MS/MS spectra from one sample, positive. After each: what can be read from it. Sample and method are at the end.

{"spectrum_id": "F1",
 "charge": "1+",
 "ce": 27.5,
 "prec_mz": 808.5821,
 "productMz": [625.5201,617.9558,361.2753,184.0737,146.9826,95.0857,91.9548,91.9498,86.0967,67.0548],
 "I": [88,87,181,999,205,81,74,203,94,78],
 "assignment": ["","","","","C2H5NaO4P+","C7H11+","","","C5H12N+","C5H7+"]}
-> Composition C44H84NNaO8P+; not identified further. Another ion of the same compound would help confirm this. (p = 0.98). tR 16.6 min.

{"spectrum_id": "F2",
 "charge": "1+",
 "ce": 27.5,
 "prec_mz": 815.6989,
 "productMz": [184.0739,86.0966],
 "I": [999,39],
 "assignment": ["C5H15NO4P+",""]}
-> [M+H]+ of SM 42:1;O2, C47H95N2O6P (rule-based lipid annotation). Sum composition; the individual chains are not resolved. tR 16.6 min.

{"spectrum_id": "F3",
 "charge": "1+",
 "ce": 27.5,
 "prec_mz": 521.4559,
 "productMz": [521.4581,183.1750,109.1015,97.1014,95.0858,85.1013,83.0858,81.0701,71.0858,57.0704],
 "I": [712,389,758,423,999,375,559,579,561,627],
 "assignment": ["C33H61O4+ (precursor)","C12H23O+","C8H13+","C7H13+","C7H11+","C6H13+","C6H11+","C6H9+","C5H11+","C4H9+"]}
-> Likely formula C33H62O5 ([M+H-H2O]+, ion C33H61O4+). (p = 0.97). tR 16.6 min.

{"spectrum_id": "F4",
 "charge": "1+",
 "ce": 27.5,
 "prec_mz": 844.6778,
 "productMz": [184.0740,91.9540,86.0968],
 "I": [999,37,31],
 "assignment": ["C5H15NO4P+","",""]}
-> Lipid: PC 40:1 (C48H94NO8P, [M+H]+). tR 16.6 min.

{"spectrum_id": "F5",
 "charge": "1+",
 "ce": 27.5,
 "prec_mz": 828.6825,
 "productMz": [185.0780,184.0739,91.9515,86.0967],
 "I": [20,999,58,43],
 "assignment": ["","C5H15NO4P+","","C5H12N+"]}
-> Level 3: PC O-40:2 | C48H94NO7P | [M+H]+. tR 16.6 min.

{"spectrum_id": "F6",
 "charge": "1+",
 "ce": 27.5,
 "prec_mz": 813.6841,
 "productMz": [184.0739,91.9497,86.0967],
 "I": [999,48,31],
 "assignment": ["C5H15NO4P+","",""]}
-> Level 3: SM 42:2;O2 | C47H93N2O6P | [M+H]+. Sum composition; the individual chains are not resolved. tR 16.6 min.

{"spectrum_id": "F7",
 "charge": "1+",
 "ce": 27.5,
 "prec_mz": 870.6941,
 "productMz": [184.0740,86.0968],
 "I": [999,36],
 "assignment": ["C5H15NO4P+",""]}
-> [M+H]+ of PC 42:2, C50H96NO8P (rule-based lipid annotation). tR 16.7 min.

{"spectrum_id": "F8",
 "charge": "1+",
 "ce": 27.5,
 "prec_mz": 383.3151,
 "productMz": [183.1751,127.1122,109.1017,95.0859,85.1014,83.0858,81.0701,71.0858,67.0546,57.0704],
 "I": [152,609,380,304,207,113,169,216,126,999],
 "assignment": ["C12H23O+","C8H15O+","C8H13+","C7H11+","C6H13+","C6H11+","C6H9+","C5H11+","C5H7+","C4H9+"]}
-> Best ion formula, uncertain: C23H43O4+. tR 16.7 min.

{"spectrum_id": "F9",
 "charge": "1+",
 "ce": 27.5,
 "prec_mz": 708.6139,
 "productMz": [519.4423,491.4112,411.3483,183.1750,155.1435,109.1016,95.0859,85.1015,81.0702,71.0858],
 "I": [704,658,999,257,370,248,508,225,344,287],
 "assignment": ["C33H59O4+","C31H55O4+","C25H47O4+","C12H23O+","C10H19O+","C8H13+","C7H11+","C6H13+","C6H9+","C5H11+"]}
-> Level 3: TG 40:2 | C43H78O6 | [M+NH4]+. tR 16.7 min.

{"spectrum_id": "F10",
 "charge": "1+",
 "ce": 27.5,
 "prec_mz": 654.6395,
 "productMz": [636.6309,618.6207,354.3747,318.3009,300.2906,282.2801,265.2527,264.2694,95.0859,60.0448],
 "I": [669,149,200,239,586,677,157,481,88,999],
 "assignment": ["C41H82NO3+","C41H80NO2+","C23H48NO+","C18H40NO3+","C18H38NO2+","C18H36NO+","C18H33O+","C18H34N+","C7H11+","C2H6NO+"]}
-> Likely formula C41H83NO4 ([M+H]+, ion C41H84NO4+). (p = 0.99). tR 16.7 min.

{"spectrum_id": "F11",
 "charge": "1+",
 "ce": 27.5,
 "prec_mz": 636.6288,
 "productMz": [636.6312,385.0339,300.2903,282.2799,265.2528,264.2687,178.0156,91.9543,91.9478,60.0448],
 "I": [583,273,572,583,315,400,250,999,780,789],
 "assignment": ["C41H82NO3+ (precursor)","","C18H38NO2+","C18H36NO+","C18H33O+","C18H34N+","","","","C2H6NO+"]}
-> Level 3: Cer 18:1;O2/23:0 | C41H81NO3 | [M+H]+. Possibly an in-source product of F10. tR 16.7 min.

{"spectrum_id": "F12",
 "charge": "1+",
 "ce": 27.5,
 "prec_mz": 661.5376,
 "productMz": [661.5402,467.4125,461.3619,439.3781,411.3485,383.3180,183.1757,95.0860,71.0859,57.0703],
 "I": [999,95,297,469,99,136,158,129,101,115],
 "assignment": ["C39H74NaO6+ (precursor)","","C27H50NaO4+","","","C23H43O4+","C12H23O+","C7H11+","C5H11+","C4H9+"]}
-> Best ion formula, uncertain: C39H74NaO6+. tR 16.8 min.

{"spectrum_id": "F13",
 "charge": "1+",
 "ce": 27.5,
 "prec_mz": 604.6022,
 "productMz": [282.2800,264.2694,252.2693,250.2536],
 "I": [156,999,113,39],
 "assignment": ["C18H36NO+","C18H34N+","C17H34N+",""]}
-> Head-group and chain ions give ceramide: Cer 18:1;O2/22:0, C40H79NO3, [M+H-H2O]+. tR 16.8 min.

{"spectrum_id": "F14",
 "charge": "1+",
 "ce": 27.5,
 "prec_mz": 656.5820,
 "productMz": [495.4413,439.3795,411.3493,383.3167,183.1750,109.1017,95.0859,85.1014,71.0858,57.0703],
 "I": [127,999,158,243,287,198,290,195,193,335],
 "assignment": ["C31H59O4+","C27H51O4+","C25H47O4+","C23H43O4+","C12H23O+","C8H13+","C7H11+","C6H13+","C5H11+","C4H9+"]}
-> Level 3: TG 36:0 | C39H74O6 | [M+NH4]+. Only the total of carbons and double bonds is known. tR 16.8 min.

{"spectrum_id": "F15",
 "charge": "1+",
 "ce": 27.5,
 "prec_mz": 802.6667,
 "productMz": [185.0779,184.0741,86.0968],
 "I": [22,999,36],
 "assignment": ["","C5H15NO4P+",""]}
-> Lipid: PC O-38:1 (C46H92NO7P, [M+H]+). tR 16.8 min.

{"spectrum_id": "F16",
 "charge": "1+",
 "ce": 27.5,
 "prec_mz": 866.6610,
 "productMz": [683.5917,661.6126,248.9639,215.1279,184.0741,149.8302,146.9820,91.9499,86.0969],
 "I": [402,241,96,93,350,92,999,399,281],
 "assignment": ["","","","","","","C2H5NaO4P+","","C5H12N+"]}
-> [M+Na]+ of PC 40:1, C48H94NO8P. (p = 0.94). tR 16.8 min.

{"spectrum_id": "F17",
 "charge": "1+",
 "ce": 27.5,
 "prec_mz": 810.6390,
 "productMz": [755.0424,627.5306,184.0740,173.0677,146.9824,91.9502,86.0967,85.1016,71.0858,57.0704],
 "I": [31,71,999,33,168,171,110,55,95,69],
 "assignment": ["","","C5H15NO4P+","","","","C5H12N+","C6H13+","C5H11+","C4H9+"]}
-> Composition C47H89NO7P+; not identified further. Likely class: Glycerophospholipids. (p = 0.98). tR 16.8 min.

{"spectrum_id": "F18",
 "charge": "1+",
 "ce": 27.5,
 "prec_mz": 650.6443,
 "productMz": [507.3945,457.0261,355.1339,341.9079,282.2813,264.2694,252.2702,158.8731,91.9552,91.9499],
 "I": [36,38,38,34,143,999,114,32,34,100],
 "assignment": ["","","","","C18H36NO+","C18H34N+","C17H34N+","","",""]}
-> Head-group and chain ions give ceramide: Cer 18:1;O2/24:0, C42H83NO3, [M+H]+. Double-bond positions are not determined. tR 16.9 min.

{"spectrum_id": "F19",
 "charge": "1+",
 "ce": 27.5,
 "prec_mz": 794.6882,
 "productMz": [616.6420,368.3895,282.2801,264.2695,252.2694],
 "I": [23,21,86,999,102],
 "assignment": ["","","C18H36NO+","C18H34N+","C17H34N+"]}
-> Likely formula C48H93NO8 ([M+H-H2O]+, ion C48H92NO7+). Likely class: Sphingolipids. (p = 0.99). tR 17.0 min.

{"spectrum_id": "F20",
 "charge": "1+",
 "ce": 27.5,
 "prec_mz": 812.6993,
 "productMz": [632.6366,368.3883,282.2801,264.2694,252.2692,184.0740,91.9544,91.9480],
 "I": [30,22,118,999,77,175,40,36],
 "assignment": ["","","C18H36NO+","C18H34N+","C17H34N+","","",""]}
-> HexCer 18:1;O2/24:0, C48H93NO8, [M+H]+; hexosylceramide by its class-specific fragments. Double-bond positions are not determined. tR 17.0 min.

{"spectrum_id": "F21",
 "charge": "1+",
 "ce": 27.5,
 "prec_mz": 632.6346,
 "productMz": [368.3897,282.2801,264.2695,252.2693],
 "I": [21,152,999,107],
 "assignment": ["","C18H36NO+","C18H34N+","C17H34N+"]}
-> Fragments are those of a ceramide. Mass fits Cer 18:1;O2/24:0, C42H83NO3, as [M+H-H2O]+. Double-bond positions are not determined. tR 17.0 min.

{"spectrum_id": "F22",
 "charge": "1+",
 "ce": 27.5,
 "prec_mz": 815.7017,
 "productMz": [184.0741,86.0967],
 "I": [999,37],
 "assignment": ["C5H15NO4P+",""]}
-> [M+H]+ of SM 42:1;O2, C47H95N2O6P. (p = 0.92). tR 17.0 min.

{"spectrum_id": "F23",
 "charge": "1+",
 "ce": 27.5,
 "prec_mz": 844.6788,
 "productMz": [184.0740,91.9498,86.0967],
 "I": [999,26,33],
 "assignment": ["C5H15NO4P+","",""]}
-> Likely formula C48H94NO8P ([M+H]+, ion C48H95NO8P+). (p = 1.00). tR 17.0 min.

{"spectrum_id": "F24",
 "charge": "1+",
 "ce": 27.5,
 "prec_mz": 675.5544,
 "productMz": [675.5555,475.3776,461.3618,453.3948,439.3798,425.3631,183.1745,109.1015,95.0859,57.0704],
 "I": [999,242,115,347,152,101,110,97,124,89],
 "assignment": ["C40H76NaO6+ (precursor)","C28H52NaO4+","C27H50NaO4+","","","","C12H23O+","C8H13+","C7H11+","C4H9+"]}
-> Best ion formula, uncertain: C40H76NaO6+. tR 17.1 min.

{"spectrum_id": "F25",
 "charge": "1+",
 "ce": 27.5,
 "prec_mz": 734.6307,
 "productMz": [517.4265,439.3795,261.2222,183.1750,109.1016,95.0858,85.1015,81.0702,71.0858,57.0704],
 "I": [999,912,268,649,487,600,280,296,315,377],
 "assignment": ["C33H57O4+","C27H51O4+","C18H29O+","C12H23O+","C8H13+","C7H11+","C6H13+","C6H9+","C5H11+","C4H9+"]}
-> Level 3: TG 42:3 | C45H80O6 | [M+NH4]+. Sum composition; the individual chains are not resolved. tR 17.1 min.

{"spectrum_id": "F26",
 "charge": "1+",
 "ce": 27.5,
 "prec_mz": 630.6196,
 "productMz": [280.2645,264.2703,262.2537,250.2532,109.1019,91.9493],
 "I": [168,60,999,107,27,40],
 "assignment": ["C18H34NO+","C18H34N+","C18H32N+","C17H32N+","",""]}
-> Likely formula C42H81NO3 ([M+H-H2O]+, ion C42H80NO2+). (p = 0.98). tR 17.1 min.

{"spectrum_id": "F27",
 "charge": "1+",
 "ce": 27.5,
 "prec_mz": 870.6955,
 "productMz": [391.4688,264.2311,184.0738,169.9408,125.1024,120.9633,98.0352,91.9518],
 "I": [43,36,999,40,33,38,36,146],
 "assignment": ["","","C5H15NO4P+","","","","",""]}
-> phosphatidylcholine; PC 42:2; C50H96NO8P; [M+H]+. tR 17.1 min.

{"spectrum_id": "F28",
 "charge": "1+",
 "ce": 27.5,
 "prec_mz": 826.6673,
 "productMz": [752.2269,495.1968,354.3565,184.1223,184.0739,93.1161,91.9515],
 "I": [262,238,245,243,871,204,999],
 "assignment": ["","","","","C5H15NO4P+","",""]}
-> ether phosphatidylcholine; PC O-40:3; C48H92NO7P; [M+H]+. Sum composition; the individual chains are not resolved. tR 17.2 min.

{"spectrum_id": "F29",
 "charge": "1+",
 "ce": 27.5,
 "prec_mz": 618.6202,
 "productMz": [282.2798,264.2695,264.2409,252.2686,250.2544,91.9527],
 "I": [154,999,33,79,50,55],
 "assignment": ["C18H36NO+","C18H34N+","","C17H34N+","C17H32N+",""]}
-> Level 3: Cer 18:1;O2/23:0 | C41H81NO3 | [M+H-H2O]+. tR 17.2 min.

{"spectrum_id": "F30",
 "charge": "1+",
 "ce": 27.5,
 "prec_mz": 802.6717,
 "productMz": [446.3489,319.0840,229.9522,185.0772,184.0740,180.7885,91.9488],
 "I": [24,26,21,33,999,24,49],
 "assignment": ["","","","","C5H15NO4P+","",""]}
-> [M+H]+ of PC O-38:1, C46H92NO7P (rule-based lipid annotation). Sum composition; the individual chains are not resolved. tR 17.2 min.

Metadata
Source: Mus musculus
Acquired on: Thermo Q Exactive Orbitrap
Sample metadata: material: blood plasma; treatment: dimethyl fumarate; medium: linoleic acid-enriched diet; sample source: Plasma; chromatography: Reversed phase; Thermo Acclaim C30 (150 x 2.1mm,3um); diet: LA
Study: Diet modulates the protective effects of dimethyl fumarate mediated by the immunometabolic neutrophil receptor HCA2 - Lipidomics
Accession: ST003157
